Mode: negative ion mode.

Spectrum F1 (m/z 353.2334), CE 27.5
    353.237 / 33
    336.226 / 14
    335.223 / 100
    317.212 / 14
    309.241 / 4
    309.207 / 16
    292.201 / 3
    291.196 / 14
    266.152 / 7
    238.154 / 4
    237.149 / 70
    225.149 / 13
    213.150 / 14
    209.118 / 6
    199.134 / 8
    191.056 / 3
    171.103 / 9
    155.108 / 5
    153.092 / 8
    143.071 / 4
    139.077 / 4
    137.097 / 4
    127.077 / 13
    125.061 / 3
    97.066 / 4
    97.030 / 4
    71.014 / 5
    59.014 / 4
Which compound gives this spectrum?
Ion C20H33O5-, likely [M-H]- of C20H34O5; structure open. Likely class: Fatty Acyls.
Assigned peaks: m/z 71.014 C3H3O2-; m/z 97.030 C5H5O2-; m/z 127.077 C7H11O2-; m/z 143.071 C7H11O3-; m/z 153.092 C9H13O2-; m/z 155.108 C9H15O2-; m/z 171.103 C9H15O3-; m/z 199.134 C11H19O3-; m/z 209.118 C12H17O3-; m/z 213.150 C12H21O3-; m/z 225.149 C13H21O3-; m/z 237.149 C14H21O3-; m/z 291.196 C18H27O3-; m/z 309.207 C18H29O4-; m/z 317.212 C20H29O3-; m/z 335.223 C20H31O4-; m/z 353.237 C20H33O5- precursor

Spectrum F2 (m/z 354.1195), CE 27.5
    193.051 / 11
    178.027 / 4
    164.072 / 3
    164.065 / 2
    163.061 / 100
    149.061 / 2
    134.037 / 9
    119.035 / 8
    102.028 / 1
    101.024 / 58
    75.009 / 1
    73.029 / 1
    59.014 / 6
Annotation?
Ion C16H20NO8-, likely [M-H]- of C16H21NO8; structure open.
Assigned peaks: m/z 59.014 C2H3O2-; m/z 101.024 C4H5O3-; m/z 119.035 C4H7O4-; m/z 163.061 C6H11O5-; m/z 193.051 C10H9O4-

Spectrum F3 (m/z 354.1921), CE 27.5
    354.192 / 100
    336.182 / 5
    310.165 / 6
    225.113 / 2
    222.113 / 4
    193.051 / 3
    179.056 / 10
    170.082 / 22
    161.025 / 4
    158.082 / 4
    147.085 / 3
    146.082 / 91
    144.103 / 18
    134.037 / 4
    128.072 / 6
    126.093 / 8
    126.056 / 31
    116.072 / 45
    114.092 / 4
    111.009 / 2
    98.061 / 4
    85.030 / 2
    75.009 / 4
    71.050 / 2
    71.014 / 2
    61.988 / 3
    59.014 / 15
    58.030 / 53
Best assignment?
Ion formula C18H28NO6-; adduct and structure open. Likely class: Carboxylic acids and derivatives.
Assigned peaks: m/z 58.030 C2H4NO-; m/z 59.014 C2H3O2-; m/z 75.009 C2H3O3-; m/z 98.061 C5H8NO-; m/z 114.092 C6H12NO-; m/z 116.072 C5H10NO2-; m/z 126.056 C6H8NO2-; m/z 126.093 C7H12NO-; m/z 128.072 C6H10NO2-; m/z 144.103 C7H14NO2-; m/z 146.082 C6H12NO3-; m/z 158.082 C7H12NO3-; m/z 161.025 C9H5O3-; m/z 170.082 C8H12NO3-; m/z 179.056 C6H11O6-; m/z 336.182 C18H26NO5-; m/z 354.192 C18H28NO6- precursor

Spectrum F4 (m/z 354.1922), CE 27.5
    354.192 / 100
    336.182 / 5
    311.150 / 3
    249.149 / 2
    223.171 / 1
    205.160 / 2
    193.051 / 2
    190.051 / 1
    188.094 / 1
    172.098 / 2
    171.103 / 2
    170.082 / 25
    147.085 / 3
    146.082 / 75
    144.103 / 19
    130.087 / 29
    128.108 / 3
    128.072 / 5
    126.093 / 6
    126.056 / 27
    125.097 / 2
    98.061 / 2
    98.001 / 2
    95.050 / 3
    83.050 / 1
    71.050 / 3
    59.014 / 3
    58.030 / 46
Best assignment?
Ion formula C18H28NO6-; adduct and structure open. Likely class: Carboxylic acids and derivatives.
Assigned peaks: m/z 58.030 C2H4NO-; m/z 71.050 C4H7O-; m/z 126.056 C6H8NO2-; m/z 126.093 C7H12NO-; m/z 128.072 C6H10NO2-; m/z 128.108 C7H14NO-; m/z 130.087 C6H12NO2-; m/z 144.103 C7H14NO2-; m/z 146.082 C6H12NO3-; m/z 170.082 C8H12NO3-; m/z 311.150 C16H23O6-; m/z 336.182 C18H26NO5-; m/z 354.192 C18H28NO6- precursor

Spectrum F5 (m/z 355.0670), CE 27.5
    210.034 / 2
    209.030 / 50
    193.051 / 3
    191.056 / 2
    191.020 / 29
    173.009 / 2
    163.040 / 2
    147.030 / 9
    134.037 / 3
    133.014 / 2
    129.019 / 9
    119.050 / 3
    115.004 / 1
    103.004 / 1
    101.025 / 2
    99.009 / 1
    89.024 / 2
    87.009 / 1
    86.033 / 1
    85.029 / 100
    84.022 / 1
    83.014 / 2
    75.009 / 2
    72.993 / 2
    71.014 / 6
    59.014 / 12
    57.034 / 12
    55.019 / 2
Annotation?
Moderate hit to Coumaroyl + C6H9O8, O=C(C=Cc1ccc(O)cc1)OC(C(=O)O)C(O)C(O)C(O)C(=O)O; C15H16O10 as [M-H]-. The formula is firmer than the structure. Class: Organic oxygen compounds / Organooxygen compounds.
Assigned peaks: m/z 59.014 C2H3O2-; m/z 71.014 C3H3O2-; m/z 75.009 C2H3O3-; m/z 85.029 C4H5O2-; m/z 87.009 C3H3O3-; m/z 89.024 C3H5O3-; m/z 147.030 C5H7O5-; m/z 163.040 C9H7O3-; m/z 191.020 C6H7O7-; m/z 209.030 C6H9O8-

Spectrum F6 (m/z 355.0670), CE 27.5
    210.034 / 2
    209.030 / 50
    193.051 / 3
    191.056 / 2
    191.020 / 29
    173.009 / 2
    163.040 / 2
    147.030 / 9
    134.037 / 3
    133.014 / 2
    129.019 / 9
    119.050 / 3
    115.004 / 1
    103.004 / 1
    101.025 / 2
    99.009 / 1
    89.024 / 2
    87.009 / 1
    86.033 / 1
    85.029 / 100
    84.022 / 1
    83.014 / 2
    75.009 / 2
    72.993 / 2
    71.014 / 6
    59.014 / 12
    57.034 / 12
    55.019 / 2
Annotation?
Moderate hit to Coumaroyl + C6H9O8, O=C(C=Cc1ccc(O)cc1)OC(C(=O)O)C(O)C(O)C(O)C(=O)O; C15H16O10 as [M-H]-. The formula is firmer than the structure. Compound class: Organic oxygen compounds > Organooxygen compounds.
Assigned peaks: m/z 59.014 C2H3O2-; m/z 71.014 C3H3O2-; m/z 75.009 C2H3O3-; m/z 85.029 C4H5O2-; m/z 87.009 C3H3O3-; m/z 89.024 C3H5O3-; m/z 147.030 C5H7O5-; m/z 163.040 C9H7O3-; m/z 191.020 C6H7O7-; m/z 209.030 C6H9O8-

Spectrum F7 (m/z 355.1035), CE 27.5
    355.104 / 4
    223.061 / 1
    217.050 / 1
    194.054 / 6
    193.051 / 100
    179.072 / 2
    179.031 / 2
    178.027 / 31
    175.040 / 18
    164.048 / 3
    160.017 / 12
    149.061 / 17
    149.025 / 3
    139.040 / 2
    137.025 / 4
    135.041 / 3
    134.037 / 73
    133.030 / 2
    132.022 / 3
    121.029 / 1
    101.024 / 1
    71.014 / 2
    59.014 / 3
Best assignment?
Feruloyl Hexoside, COc1cc(C=CC(=O)OC2OC(CO)C(O)C(O)C2O)ccc1O or a close isomer (C16H20O9, [M-H]-). Likely class: Cinnamic acids and derivatives.
Chance of each structure for C16H20O9 [M-H]-: Feruloyl Hexoside, COc1cc(C=CC(=O)OC2OC(CO)C(O)C(O)C2O)ccc1O (41%); other (59%)
Assigned peaks: m/z 134.037 C8H6O2-•; m/z 149.061 C9H9O2-; m/z 175.040 C10H7O3-; m/z 178.027 C9H6O4-•; m/z 193.051 C10H9O4-; m/z 355.104 C16H19O9- precursor

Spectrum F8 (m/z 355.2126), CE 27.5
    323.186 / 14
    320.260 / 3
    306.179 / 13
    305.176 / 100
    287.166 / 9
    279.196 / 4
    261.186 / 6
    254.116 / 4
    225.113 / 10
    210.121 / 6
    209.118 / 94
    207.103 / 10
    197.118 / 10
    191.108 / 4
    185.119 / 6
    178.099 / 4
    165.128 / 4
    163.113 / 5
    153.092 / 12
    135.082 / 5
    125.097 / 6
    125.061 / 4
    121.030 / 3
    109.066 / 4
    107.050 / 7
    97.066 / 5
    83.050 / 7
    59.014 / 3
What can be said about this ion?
Ion C19H31O6-, likely [M-H]- of C19H32O6; structure open.
Chance of each structure for C19H32O6 [M-H]-: CCC1C2CC(OO2)C1C=CC(CCCCCCCC(=O)OC)OO (5%); methyl 9-hydroperoxy-10,12-epidioxy-13,15-octadecadienoate, CCC=CC=CC1CC(C(CCCCCCCC(=O)OC)OO)OO1 (5%); other (90%)
Assigned peaks: m/z 83.050 C5H7O-; m/z 97.066 C6H9O-; m/z 107.050 C7H7O-; m/z 125.097 C8H13O-; m/z 135.082 C9H11O-; m/z 153.092 C9H13O2-; m/z 163.113 C11H15O-; m/z 185.119 C10H17O3-; m/z 191.108 C12H15O2-; m/z 197.118 C11H17O3-; m/z 207.103 C12H15O3-; m/z 209.118 C12H17O3-; m/z 225.113 C12H17O4-; m/z 261.186 C17H25O2-; m/z 279.196 C17H27O3-; m/z 287.166 C18H23O3-; m/z 305.176 C18H25O4-; m/z 323.186 C18H27O5-

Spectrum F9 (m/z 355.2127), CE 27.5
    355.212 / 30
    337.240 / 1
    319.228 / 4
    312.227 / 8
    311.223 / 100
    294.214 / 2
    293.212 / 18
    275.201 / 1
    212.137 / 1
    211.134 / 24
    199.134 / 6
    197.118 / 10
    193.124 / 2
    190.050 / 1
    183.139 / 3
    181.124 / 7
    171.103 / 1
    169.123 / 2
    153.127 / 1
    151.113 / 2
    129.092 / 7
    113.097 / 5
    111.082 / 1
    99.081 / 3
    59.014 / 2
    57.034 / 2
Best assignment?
Ion C19H31O6-, likely [M-H]- of C19H32O6; structure open.
Assigned peaks: m/z 113.097 C7H13O-; m/z 129.092 C7H13O2-; m/z 181.124 C11H17O2-; m/z 197.118 C11H17O3-; m/z 199.134 C11H19O3-; m/z 211.134 C12H19O3-; m/z 293.212 C18H29O3-; m/z 311.223 C18H31O4-; m/z 355.212 C19H31O6- precursor

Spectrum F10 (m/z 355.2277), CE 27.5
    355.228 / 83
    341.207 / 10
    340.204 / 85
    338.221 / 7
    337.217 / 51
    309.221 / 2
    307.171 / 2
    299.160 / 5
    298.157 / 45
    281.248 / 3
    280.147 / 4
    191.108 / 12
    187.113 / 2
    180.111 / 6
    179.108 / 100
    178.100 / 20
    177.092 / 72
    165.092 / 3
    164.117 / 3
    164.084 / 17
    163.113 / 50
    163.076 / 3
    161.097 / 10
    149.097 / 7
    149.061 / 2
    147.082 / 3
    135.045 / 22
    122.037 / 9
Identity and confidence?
Ion C23H31O3-, likely [M-H]- of C23H32O3; structure open.
Assigned peaks: m/z 135.045 C8H7O2-; m/z 149.097 C10H13O-; m/z 161.097 C11H13O-; m/z 163.113 C11H15O-; m/z 164.084 C10H12O2-•; m/z 177.092 C11H13O2-; m/z 178.100 C11H14O2-•; m/z 179.108 C11H15O2-; m/z 191.108 C12H15O2-; m/z 298.157 C19H22O3-•; m/z 337.217 C23H29O2-; m/z 340.204 C22H28O3-•; m/z 355.228 C23H31O3- precursor

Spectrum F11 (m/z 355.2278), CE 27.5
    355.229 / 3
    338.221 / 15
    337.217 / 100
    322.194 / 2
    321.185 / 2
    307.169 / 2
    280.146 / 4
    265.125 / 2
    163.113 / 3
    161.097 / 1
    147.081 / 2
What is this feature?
Ion C23H31O3-, likely [M-H]- of C23H32O3; structure open. Likely class: Benzene and substituted derivatives.
Chance of each structure for C23H32O3 [M-H]-: Cc1cc(O)c(C(C)(C)C)cc1C(O)c1cc(C(C)(C)C)c(O)cc1C (in silico) (15%); Cc1cc(C(O)c2cc(C)c(O)c(C(C)(C)C)c2)cc(C(C)(C)C)c1O (in silico) (3%); other (82%)
Assigned peaks: m/z 337.217 C23H29O2-; m/z 355.229 C23H31O3- precursor

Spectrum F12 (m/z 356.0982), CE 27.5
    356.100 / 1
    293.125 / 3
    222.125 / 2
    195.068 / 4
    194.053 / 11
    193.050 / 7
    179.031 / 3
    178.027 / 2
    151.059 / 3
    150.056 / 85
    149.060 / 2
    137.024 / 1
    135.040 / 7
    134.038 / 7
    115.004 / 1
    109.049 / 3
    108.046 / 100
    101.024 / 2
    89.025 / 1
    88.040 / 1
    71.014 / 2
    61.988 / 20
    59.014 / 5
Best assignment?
Ion formula C15H18NO9-; adduct and structure open.
Assigned peaks: m/z 59.014 C2H3O2-; m/z 108.046 C6H6NO-; m/z 150.056 C8H8NO2-; m/z 356.100 C15H18NO9- precursor

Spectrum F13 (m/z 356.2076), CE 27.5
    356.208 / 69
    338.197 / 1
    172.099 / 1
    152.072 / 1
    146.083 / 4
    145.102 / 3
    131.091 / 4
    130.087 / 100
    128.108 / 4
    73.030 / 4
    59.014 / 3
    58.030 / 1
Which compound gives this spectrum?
Ion C18H30NO6-, likely [M-H]- of C18H31NO6; structure open. Likely class: Carboxylic acids and derivatives.
Assigned peaks: m/z 128.108 C7H14NO-; m/z 130.087 C6H12NO2-; m/z 356.208 C18H30NO6- precursor

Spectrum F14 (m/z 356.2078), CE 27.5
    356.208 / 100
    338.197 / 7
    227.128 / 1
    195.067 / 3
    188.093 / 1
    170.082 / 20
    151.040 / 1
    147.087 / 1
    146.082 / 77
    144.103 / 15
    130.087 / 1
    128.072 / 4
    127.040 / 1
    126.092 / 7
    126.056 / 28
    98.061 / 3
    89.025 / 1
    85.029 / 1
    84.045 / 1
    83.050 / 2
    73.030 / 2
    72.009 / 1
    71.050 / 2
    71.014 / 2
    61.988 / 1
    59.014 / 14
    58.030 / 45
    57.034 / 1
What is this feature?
Ion C18H30NO6-, likely [M-H]- of C18H31NO6; structure open.
Assigned peaks: m/z 58.030 C2H4NO-; m/z 59.014 C2H3O2-; m/z 98.061 C5H8NO-; m/z 126.056 C6H8NO2-; m/z 126.092 C7H12NO-; m/z 128.072 C6H10NO2-; m/z 144.103 C7H14NO2-; m/z 146.082 C6H12NO3-; m/z 170.082 C8H12NO3-; m/z 195.067 C10H11O4-; m/z 338.197 C18H28NO5-; m/z 356.208 C18H30NO6- precursor

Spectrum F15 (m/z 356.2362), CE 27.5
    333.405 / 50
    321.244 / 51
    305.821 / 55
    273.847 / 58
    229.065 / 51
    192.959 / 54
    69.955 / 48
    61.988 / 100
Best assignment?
No annotation.

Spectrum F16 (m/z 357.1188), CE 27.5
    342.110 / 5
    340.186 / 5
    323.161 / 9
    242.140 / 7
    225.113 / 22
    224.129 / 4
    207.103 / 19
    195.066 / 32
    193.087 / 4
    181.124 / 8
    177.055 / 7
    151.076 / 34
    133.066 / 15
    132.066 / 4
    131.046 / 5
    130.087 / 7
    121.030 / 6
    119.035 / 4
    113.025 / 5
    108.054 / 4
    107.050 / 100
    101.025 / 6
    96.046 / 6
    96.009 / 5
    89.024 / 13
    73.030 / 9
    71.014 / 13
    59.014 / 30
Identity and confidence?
Ion C16H21O9-, likely [M-H]- of C16H22O9; structure open.
Assigned peaks: m/z 59.014 C2H3O2-; m/z 71.014 C3H3O2-; m/z 73.030 C3H5O2-; m/z 89.024 C3H5O3-; m/z 101.025 C4H5O3-; m/z 107.050 C7H7O-; m/z 113.025 C5H5O3-; m/z 119.035 C4H7O4-; m/z 121.030 C7H5O2-; m/z 133.066 C9H9O-; m/z 151.076 C9H11O2-; m/z 177.055 C10H9O3-; m/z 181.124 C11H17O2-; m/z 193.087 C11H13O3-; m/z 195.066 C10H11O4-; m/z 207.103 C12H15O3-; m/z 225.113 C12H17O4-

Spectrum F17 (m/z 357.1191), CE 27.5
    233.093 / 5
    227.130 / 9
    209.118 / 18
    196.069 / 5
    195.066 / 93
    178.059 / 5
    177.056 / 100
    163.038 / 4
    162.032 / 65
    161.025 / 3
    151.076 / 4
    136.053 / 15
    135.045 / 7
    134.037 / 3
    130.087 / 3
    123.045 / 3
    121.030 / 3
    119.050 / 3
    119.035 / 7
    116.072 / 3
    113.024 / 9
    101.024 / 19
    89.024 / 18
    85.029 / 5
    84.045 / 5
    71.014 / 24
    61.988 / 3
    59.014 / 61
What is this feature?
Ion C16H21O9-, likely [M-H]- of C16H22O9; structure open.
Assigned peaks: m/z 59.014 C2H3O2-; m/z 71.014 C3H3O2-; m/z 85.029 C4H5O2-; m/z 89.024 C3H5O3-; m/z 101.024 C4H5O3-; m/z 113.024 C5H5O3-; m/z 119.035 C4H7O4-; m/z 135.045 C8H7O2-; m/z 136.053 C8H8O2-•; m/z 162.032 C9H6O3-•; m/z 177.056 C10H9O3-; m/z 195.066 C10H11O4-; m/z 209.118 C12H17O3-; m/z 227.130 C12H19O4-

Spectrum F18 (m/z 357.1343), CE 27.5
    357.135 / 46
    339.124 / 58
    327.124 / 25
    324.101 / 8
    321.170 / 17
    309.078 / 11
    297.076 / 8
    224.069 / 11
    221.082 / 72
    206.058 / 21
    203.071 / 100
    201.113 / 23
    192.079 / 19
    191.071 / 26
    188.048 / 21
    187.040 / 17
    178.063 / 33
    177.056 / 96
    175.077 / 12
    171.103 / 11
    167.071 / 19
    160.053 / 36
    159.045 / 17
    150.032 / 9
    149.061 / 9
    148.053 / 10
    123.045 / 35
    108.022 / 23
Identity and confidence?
Ion C20H21O6-, likely [M-H]- of C20H22O6; structure open.
Assigned peaks: m/z 108.022 C6H4O2-•; m/z 123.045 C7H7O2-; m/z 148.053 C9H8O2-•; m/z 149.061 C9H9O2-; m/z 159.045 C10H7O2-; m/z 160.053 C10H8O2-•; m/z 167.071 C9H11O3-; m/z 171.103 C9H15O3-; m/z 175.077 C11H11O2-; m/z 177.056 C10H9O3-; m/z 178.063 C10H10O3-•; m/z 187.040 C11H7O3-; m/z 188.048 C11H8O3-•; m/z 191.071 C11H11O3-; m/z 192.079 C11H12O3-•; m/z 203.071 C12H11O3-; m/z 206.058 C11H10O4-•; m/z 221.082 C12H13O4-; m/z 224.069 C11H12O5-•; m/z 297.076 C17H13O5-; m/z 309.078 C18H13O5-; m/z 327.124 C19H19O5-; m/z 339.124 C20H19O5-; m/z 357.135 C20H21O6- precursor

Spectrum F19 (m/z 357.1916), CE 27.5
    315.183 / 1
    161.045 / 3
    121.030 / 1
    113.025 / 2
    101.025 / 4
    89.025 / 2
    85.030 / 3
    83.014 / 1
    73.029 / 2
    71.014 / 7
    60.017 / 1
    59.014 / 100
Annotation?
Ion C18H29O7-, likely [M-H]- of C18H30O7; structure open.
Assigned peaks: m/z 59.014 C2H3O2-; m/z 71.014 C3H3O2-

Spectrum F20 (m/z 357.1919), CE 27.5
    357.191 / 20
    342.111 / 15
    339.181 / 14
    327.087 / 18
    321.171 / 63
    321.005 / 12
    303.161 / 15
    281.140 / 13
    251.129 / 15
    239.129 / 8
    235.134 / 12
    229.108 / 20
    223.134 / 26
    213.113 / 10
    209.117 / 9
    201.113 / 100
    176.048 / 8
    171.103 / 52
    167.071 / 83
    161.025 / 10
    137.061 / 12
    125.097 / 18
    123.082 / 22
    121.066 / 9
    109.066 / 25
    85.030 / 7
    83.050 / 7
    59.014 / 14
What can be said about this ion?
Ion C18H29O7-, likely [M-H]- of C18H30O7; structure open.
Assigned peaks: m/z 59.014 C2H3O2-; m/z 83.050 C5H7O-; m/z 85.030 C4H5O2-; m/z 109.066 C7H9O-; m/z 121.066 C8H9O-; m/z 123.082 C8H11O-; m/z 125.097 C8H13O-; m/z 137.061 C8H9O2-; m/z 161.025 C9H5O3-; m/z 167.071 C9H11O3-; m/z 171.103 C9H15O3-; m/z 201.113 C10H17O4-; m/z 213.113 C11H17O4-; m/z 223.134 C13H19O3-; m/z 229.108 C11H17O5-; m/z 235.134 C14H19O3-; m/z 239.129 C13H19O4-; m/z 251.129 C14H19O4-; m/z 281.140 C15H21O5-; m/z 303.161 C18H23O4-; m/z 321.171 C18H25O5-; m/z 339.181 C18H27O6-; m/z 357.191 C18H29O7- precursor

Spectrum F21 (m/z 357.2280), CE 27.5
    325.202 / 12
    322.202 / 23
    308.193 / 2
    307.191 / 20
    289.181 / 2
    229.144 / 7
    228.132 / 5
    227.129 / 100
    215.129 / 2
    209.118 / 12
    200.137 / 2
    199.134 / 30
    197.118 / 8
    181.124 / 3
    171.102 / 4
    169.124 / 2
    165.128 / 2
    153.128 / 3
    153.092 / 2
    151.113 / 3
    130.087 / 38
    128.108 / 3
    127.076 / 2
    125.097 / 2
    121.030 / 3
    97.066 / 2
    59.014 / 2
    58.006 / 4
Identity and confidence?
Ion C19H33O6-, likely [M-H]- of C19H34O6; structure open. Likely class: Fatty Acyls.
Assigned peaks: m/z 197.118 C11H17O3-; m/z 199.134 C11H19O3-; m/z 209.118 C12H17O3-; m/z 227.129 C12H19O4-; m/z 229.144 C12H21O4-; m/z 307.191 C18H27O4-; m/z 325.202 C18H29O5-

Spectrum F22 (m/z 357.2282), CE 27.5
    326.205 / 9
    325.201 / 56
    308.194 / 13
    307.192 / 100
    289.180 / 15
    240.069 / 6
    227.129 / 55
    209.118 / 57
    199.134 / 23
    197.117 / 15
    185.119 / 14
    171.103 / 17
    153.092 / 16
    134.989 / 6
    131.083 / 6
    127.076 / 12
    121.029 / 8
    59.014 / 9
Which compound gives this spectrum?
Ion C19H33O6-, likely [M-H]- of C19H34O6; structure open. Likely class: Fatty Acyls.
Assigned peaks: m/z 59.014 C2H3O2-; m/z 121.029 C7H5O2-; m/z 127.076 C7H11O2-; m/z 153.092 C9H13O2-; m/z 171.103 C9H15O3-; m/z 185.119 C10H17O3-; m/z 199.134 C11H19O3-; m/z 209.118 C12H17O3-; m/z 227.129 C12H19O4-; m/z 289.180 C18H25O3-; m/z 307.192 C18H27O4-

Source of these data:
Species named by the depositors: Rostellularia procumbens
Acquired on: Q Exactive
Dataset: Reference metabolome of Rostellularia procumbens, several tissues, redundant spectra removed
